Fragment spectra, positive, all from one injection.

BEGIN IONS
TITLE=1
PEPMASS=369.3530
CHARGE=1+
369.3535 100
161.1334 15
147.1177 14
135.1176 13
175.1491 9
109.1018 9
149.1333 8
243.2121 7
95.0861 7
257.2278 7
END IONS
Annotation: Ion formula C27H45+; adduct and structure open. Class: Steroids and steroid derivatives. Confidence 1.00. Observed at 1781 s.

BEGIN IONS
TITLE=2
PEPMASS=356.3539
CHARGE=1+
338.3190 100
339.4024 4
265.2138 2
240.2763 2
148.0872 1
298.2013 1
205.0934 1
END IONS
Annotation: Ion formula C22H46NO2+; adduct and structure open. Confidence 0.99. Observed at 1782 s.

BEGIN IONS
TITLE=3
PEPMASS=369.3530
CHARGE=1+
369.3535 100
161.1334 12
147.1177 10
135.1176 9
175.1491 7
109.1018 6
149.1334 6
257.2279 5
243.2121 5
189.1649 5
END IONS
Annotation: Ion formula C27H45+; adduct and structure open. Confidence 1.00. Observed at 1789 s.

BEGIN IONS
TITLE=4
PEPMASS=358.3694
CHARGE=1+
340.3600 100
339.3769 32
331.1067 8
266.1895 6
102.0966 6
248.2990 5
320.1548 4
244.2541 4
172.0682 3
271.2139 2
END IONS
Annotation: Ion formula C22H48NO2+; adduct and structure open. Confidence 0.95. Observed at 1842 s.

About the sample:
Organism: Homo sapiens
MS platform: LTQ Orbitrap Velos
Preparation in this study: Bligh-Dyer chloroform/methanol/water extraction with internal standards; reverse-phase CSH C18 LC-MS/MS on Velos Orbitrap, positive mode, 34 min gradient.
Sample: material: cells; time: 48 h; treatment: viral protein S plasmid; strain: HEK293T
Study: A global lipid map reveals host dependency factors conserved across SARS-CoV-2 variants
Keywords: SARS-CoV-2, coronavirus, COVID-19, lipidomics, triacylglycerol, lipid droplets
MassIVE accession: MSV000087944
